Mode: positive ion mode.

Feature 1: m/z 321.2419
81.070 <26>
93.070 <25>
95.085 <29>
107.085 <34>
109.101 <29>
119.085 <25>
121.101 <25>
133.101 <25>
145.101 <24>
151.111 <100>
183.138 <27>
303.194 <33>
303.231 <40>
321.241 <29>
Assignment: Likely formula C20H32O3 ([M+H]+, ion C20H33O3+). tR 562 s.
Fragment ions: 81.070 C6H9+; 93.070 C7H9+; 95.085 C7H11+; 107.085 C8H11+; 109.101 C8H13+; 119.085 C9H11+; 151.111 C10H15O+ (C10H18O2 lost); 183.138 C11H19O2+ (C9H14O lost); 303.231 C20H31O2+ (H2O lost); 321.241 C20H33O3+ (precursor)

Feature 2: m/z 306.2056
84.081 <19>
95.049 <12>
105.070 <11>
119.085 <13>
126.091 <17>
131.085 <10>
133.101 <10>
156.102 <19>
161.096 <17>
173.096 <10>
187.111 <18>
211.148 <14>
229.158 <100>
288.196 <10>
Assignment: Composition C18H28NO3+; not identified further. tR 566 s.
Fragment ions: 84.081 C5H10N+; 95.049 C6H7O+; 105.070 C8H9+; 119.085 C9H11+ (C9H17NO3 lost); 126.091 C7H12NO+ (C11H16O2 lost); 131.085 C10H11+ (C8H17NO3 lost); 156.102 C8H14NO2+ (C10H14O lost); 161.096 C11H13O+ (C7H15NO2 lost); 173.096 C12H13O+ (C6H15NO2 lost); 187.111 C13H15O+ (C5H13NO2 lost); 211.148 C16H19+ (C2H9NO3 lost); 229.158 C16H21O+ (C2H7NO2 lost); 288.196 C18H26NO2+ (H2O lost)

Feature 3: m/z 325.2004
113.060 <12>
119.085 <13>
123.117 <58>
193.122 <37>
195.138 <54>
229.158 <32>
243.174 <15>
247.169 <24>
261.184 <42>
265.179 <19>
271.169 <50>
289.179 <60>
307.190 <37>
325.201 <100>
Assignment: Composition C18H29O5+; not identified further. tR 563 s.
Fragment ions: 113.060 C6H9O2+; 119.085 C9H11+; 123.117 C9H15+; 193.122 C12H17O2+ (C6H12O3 lost); 195.138 C12H19O2+ (C6H10O3 lost); 229.158 C16H21O+ (C2H8O4 lost); 243.174 C17H23O+ (CH6O4 lost); 247.169 C16H23O2+ (C2H6O3 lost); 261.184 C17H25O2+ (CH2O2 + H2O lost); 265.179 C16H25O3+ (C2H4O2 lost); 271.169 C18H23O2+ (3 H2O lost); 289.179 C18H25O3+ (2 H2O lost); 307.190 C18H27O4+ (H2O lost); 325.201 C18H29O5+ (precursor)

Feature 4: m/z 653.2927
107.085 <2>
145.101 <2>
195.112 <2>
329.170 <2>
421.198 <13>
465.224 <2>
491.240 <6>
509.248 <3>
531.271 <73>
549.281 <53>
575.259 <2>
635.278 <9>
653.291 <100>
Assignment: Likely formula C34H46O11 ([M+Na]+, ion C34H46NaO11+). tR 573 s.
Fragment ions: 421.198 C24H30NaO5+; 491.240 C28H36NaO6+ (C6H10O5 lost); 531.271 C31H40NaO6+ (C3H6O5 lost); 549.281 C31H42NaO7+ (C3H4O4 lost); 653.291 C34H46NaO11+ (precursor)

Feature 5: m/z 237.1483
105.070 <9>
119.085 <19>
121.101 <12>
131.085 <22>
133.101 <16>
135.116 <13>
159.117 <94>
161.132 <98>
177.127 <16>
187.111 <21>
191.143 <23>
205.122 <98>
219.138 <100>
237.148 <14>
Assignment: Likely formula C14H20O3 ([M+H]+, ion C14H21O3+). tR 568 s.
Fragment ions: 105.070 C8H9+ (C6H12O3 lost); 119.085 C9H11+ (C5H10O3 lost); 131.085 C10H11+ (C4H10O3 lost); 135.116 C10H15+ (C4H6O3 lost); 161.132 C12H17+ (C2H4O3 lost); 177.127 C12H17O+ (C2H4O2 lost); 187.111 C13H15O+ (CH6O2 lost); 191.143 C13H19O+ (CH2O2 lost); 205.122 C13H17O2+ (CH4O lost); 219.138 C14H19O2+ (H2O lost); 237.148 C14H21O3+ (precursor)

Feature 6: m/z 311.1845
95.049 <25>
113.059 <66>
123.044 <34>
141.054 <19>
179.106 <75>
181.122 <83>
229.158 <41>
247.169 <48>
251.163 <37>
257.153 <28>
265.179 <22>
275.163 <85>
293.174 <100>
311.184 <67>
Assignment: Composition C17H27O5+; not identified further. tR 568 s.
Fragment ions: 95.049 C6H7O+; 113.059 C6H9O2+ (C11H18O3 lost); 123.044 C7H7O2+ (C10H20O3 lost); 141.054 C7H9O3+ (C10H18O2 lost); 179.106 C11H15O2+ (C6H12O3 lost); 181.122 C11H17O2+ (C6H10O3 lost); 229.158 C16H21O+ (CH6O4 lost); 247.169 C16H23O2+ (CH2O2 + H2O lost); 251.163 C15H23O3+ (C2H4O2 lost); 257.153 C17H21O2+ (3 H2O lost); 265.179 C16H25O3+ (CH2O2 lost); 275.163 C17H23O3+ (2 H2O lost); 293.174 C17H25O4+ (H2O lost); 311.184 C17H27O5+ (precursor)

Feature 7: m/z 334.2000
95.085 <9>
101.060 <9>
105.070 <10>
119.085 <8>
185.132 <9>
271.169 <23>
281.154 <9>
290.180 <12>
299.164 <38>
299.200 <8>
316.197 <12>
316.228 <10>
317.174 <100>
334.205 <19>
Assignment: Likely formula C19H24O4 ([M+NH4]+, ion C19H28NO4+). tR 569 s.
Fragment ions: 95.085 C7H11+; 101.060 C5H9O2+; 105.070 C8H9+; 119.085 C9H11+; 185.132 C14H17+ (C5H11NO4 lost); 271.169 C18H23O2+ (CH5NO2 lost); 281.154 C19H21O2+ (2 H2O + NH3 lost); 299.164 C19H23O3+ (H2O + NH3 lost); 317.174 C19H25O4+ (NH3 lost)

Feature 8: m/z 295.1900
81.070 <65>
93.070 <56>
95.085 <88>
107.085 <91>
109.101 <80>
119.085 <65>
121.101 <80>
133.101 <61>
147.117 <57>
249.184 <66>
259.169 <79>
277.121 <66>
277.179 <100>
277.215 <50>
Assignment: Composition C17H27O4+; not identified further. tR 561 s.
Fragment ions: 81.070 C6H9+; 93.070 C7H9+; 95.085 C7H11+; 107.085 C8H11+ (C9H16O4 lost); 109.101 C8H13+ (C9H14O4 lost); 119.085 C9H11+ (C8H16O4 lost); 147.117 C11H15+ (C6H12O4 lost); 249.184 C16H25O2+ (CH2O2 lost); 259.169 C17H23O2+ (2 H2O lost); 277.179 C17H25O3+ (H2O lost)

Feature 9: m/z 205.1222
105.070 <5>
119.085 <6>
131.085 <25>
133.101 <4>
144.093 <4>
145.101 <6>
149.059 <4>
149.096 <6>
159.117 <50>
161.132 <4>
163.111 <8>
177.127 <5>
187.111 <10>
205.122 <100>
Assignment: Composition C13H17O2+; not identified further. Co-elutes with scan 5, which gives this ion as a fragment: possibly formed in the source. tR 570 s.
Fragment ions: 105.070 C8H9+ (C5H8O2 lost); 119.085 C9H11+ (C4H6O2 lost); 131.085 C10H11+ (C3H6O2 lost); 149.059 C9H9O2+ (C4H8 lost); 149.096 C10H13O+ (C3H4O lost); 161.132 C12H17+ (CO2 lost); 163.111 C11H15O+ (C2H2O lost); 177.127 C12H17O+ (CO lost); 187.111 C13H15O+ (H2O lost); 205.122 C13H17O2+ (precursor)

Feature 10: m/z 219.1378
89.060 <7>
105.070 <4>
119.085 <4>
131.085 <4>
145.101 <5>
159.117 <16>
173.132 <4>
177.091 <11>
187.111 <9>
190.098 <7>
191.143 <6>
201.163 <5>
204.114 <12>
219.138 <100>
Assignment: Composition C14H19O2+; not identified further. tR 567 s.
Fragment ions: 105.070 C8H9+ (C6H10O2 lost); 119.085 C9H11+ (C5H8O2 lost); 131.085 C10H11+ (C4H8O2 lost); 173.132 C13H17+ (CH2O2 lost); 177.091 C11H13O2+ (C3H6 lost); 187.111 C13H15O+ (CH4O lost); 190.098 C12H14O2+•; 191.143 C13H19O+ (CO lost); 204.114 C13H16O2+•; 219.138 C14H19O2+ (precursor)

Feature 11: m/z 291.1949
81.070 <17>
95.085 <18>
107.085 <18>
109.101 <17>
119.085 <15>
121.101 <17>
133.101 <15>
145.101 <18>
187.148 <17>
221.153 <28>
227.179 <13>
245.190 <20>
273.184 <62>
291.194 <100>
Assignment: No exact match. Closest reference: parthenolide, C=C1C(=O)OC2C1CCC(C)=CCCC1(C)OC21 ([M+H]+ 249.1485), shifted by +42.0470 (+C3H6). Formula C18H26O3, [M+H]+. The formula is firmer than the structure. tR 572 s.
Fragment ions: 81.070 C6H9+; 95.085 C7H11+ (C11H16O3 lost); 107.085 C8H11+ (C10H16O3 lost); 109.101 C8H13+ (C10H14O3 lost); 119.085 C9H11+ (C9H16O3 lost); 187.148 C14H19+ (C4H8O3 lost); 227.179 C17H23+ (CH2O2 + H2O lost); 245.190 C17H25O+ (CH2O2 lost); 273.184 C18H25O2+ (H2O lost); 291.194 C18H27O3+ (precursor)

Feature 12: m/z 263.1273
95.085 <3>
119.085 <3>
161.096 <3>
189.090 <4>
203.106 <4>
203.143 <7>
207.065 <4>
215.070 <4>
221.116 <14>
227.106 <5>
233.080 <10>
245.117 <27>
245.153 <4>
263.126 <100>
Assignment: Likely formula C15H18O4 ([M+H]+, ion C15H19O4+). tR 568 s.
Fragment ions: 95.085 C7H11+ (C8H8O4 lost); 119.085 C9H11+ (C6H8O4 lost); 161.096 C11H13O+ (C4H6O3 lost); 189.090 C12H13O2+ (C3H6O2 lost); 203.106 C13H15O2+ (C2H4O2 lost); 207.065 C11H11O4+ (C4H8 lost); 215.070 C13H11O3+ (C2H8O lost); 221.116 C13H17O3+ (C2H2O lost); 227.106 C15H15O2+ (2 H2O lost); 233.080 C13H13O4+ (C2H6 lost); 245.117 C15H17O3+ (H2O lost); 263.126 C15H19O4+ (precursor)
Candidates for C15H18O4 [M+H]+, with the chance of each: 0.19 COc1cc2c(c(OC)c1C(C)=O)C=CC(C)(C)O2; 0.06 COc1cc(OC)c(C(C)=O)c2c1C=CC(C)(C)O2; 0.05 1-(5-hydroxy-7-methoxy-2,2,8-trimethylchromen-6-yl)ethanone, COc1c(C)c2c(c(O)c1C(C)=O)C=CC(C)(C)O2; 0.70 none of these

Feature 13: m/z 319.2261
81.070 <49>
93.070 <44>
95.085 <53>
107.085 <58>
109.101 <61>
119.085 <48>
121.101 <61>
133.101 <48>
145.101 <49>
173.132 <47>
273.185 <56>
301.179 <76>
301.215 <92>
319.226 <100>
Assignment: Composition C20H31O3+; not identified further. tR 566 s.
Fragment ions: 81.070 C6H9+; 93.070 C7H9+; 95.085 C7H11+; 107.085 C8H11+; 109.101 C8H13+; 119.085 C9H11+; 173.132 C13H17+ (C7H14O3 lost); 273.185 C18H25O2+ (C2H6O lost); 301.215 C20H29O2+ (H2O lost); 319.226 C20H31O3+ (precursor)

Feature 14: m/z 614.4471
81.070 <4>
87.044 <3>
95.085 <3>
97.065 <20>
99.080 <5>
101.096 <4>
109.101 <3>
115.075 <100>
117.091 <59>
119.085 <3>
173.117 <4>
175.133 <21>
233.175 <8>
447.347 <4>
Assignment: Likely formula C30H60O11 ([M+NH4]+, ion C30H64NO11+). tR 562 s.
Fragment ions: 97.065 C6H9O+; 99.080 C6H11O+; 115.075 C6H11O2+; 117.091 C6H13O2+; 173.117 C9H17O3+; 175.133 C9H19O3+; 233.175 C12H25O4+
Candidates for C30H60O11 [M+NH4]+, with the chance of each: 0.14 CC(O)COC(C)COC(C)COC(C)COC(C)COC(C)COC(C)COC(C)COC(C)COCC1CO1 (in silico); 0.03 CC(CO)OCC(C)OCC(C)OCC(C)OCC(C)OCC(C)OCC(C)OCC(C)OCC(C)OCC1CO1 (in silico); 0.83 none of these

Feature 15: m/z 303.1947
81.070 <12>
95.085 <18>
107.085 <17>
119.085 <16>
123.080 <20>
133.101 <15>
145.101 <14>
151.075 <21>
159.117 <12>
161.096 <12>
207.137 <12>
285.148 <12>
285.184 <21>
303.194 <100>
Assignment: Composition C19H27O3+; not identified further. tR 573 s.
Fragment ions: 81.070 C6H9+; 95.085 C7H11+; 107.085 C8H11+ (C11H16O3 lost); 119.085 C9H11+ (C10H16O3 lost); 123.080 C8H11O+ (C11H16O2 lost); 151.075 C9H11O2+ (C10H16O lost); 161.096 C11H13O+ (C8H14O2 lost); 207.137 C13H19O2+ (C6H8O lost); 285.184 C19H25O2+ (H2O lost); 303.194 C19H27O3+ (precursor)

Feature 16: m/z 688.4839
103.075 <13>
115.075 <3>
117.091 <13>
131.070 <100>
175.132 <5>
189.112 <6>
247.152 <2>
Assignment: Likely formula C33H66O13 ([M+NH4]+, ion C33H70NO13+). tR 572 s.
Fragment ions: 103.075 C5H11O2+; 117.091 C6H13O2+; 131.070 C6H11O3+; 175.132 C9H19O3+; 189.112 C9H17O4+
Candidates for C33H66O13 [M+NH4]+, with the chance of each: 0.12 CC(O)COC(C)COC(C)COC(C)COC(C)COC(C)COC(C)COC(C)COC(C)COC(C)COC(C)C(=O)O (in silico); 0.06 CC(O)COC(C)COC(C)COC(C)COC(C)COC(C)COC(C)COC(C)COC(C)COC(C)COCCC(=O)O; 0.82 none of these

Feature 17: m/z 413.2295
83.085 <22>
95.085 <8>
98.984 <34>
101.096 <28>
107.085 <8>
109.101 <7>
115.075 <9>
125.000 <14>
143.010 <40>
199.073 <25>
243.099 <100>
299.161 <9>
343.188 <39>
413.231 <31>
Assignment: Likely formula C18H37O8P ([M+H]+, ion C18H38O8P+). Class: Organic phosphoric acids and derivatives. tR 562 s.
Fragment ions: 83.085 C6H11+; 95.085 C7H11+; 98.984 H4O4P+; 101.096 C6H13O+; 107.085 C8H11+; 109.101 C8H13+; 115.075 C6H11O2+; 125.000 C2H6O4P+; 143.010 C2H8O5P+; 199.073 C6H16O5P+; 243.099 C8H20O6P+ (C10H18O2 lost); 299.161 C12H28O6P+ (C6H10O2 lost); 343.188 C14H32O7P+ (C4H6O lost); 413.231 C18H38O8P+ (precursor)

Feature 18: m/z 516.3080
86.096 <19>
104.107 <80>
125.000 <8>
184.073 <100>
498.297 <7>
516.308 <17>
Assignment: Fragments are those of a lysophosphatidylcholine. Mass fits LPC 18:4, C26H46NO7P, as [M+H]+. tR 569 s.
Fragment ions: 86.096 C5H12N+; 104.107 C5H14NO+; 125.000 C2H6O4P+; 184.073 C5H15NO4P+; 498.297 C26H45NO6P+ (H2O lost); 516.308 C26H47NO7P+ (precursor)

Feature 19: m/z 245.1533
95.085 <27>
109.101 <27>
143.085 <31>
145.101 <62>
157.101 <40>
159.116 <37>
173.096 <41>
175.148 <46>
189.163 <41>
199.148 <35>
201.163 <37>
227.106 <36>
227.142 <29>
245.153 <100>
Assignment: Composition C16H21O2+; not identified further. tR 561 s.
Fragment ions: 95.085 C7H11+ (C9H10O2 lost); 109.101 C8H13+ (C8H8O2 lost); 143.085 C11H11+ (C5H10O2 lost); 157.101 C12H13+ (C4H8O2 lost); 173.096 C12H13O+ (C4H8O lost); 175.148 C13H19+ (C3H2O2 lost); 189.163 C14H21+ (C2O2 lost); 199.148 C15H19+ (CH2O2 lost); 201.163 C15H21+ (CO2 lost); 227.142 C16H19O+ (H2O lost); 245.153 C16H21O2+ (precursor)

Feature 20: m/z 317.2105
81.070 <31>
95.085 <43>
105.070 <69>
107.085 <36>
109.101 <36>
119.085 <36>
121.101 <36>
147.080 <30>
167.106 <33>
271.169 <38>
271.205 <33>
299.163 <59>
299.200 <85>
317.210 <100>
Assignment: Composition C20H29O3+; not identified further. tR 568 s.
Fragment ions: 81.070 C6H9+; 95.085 C7H11+; 105.070 C8H9+; 107.085 C8H11+; 109.101 C8H13+; 119.085 C9H11+ (C11H18O3 lost); 147.080 C10H11O+ (C10H18O2 lost); 167.106 C10H15O2+ (C10H14O lost); 271.169 C18H23O2+ (C2H6O lost); 271.205 C19H27O+ (CH2O2 lost); 299.200 C20H27O2+ (H2O lost); 317.210 C20H29O3+ (precursor)
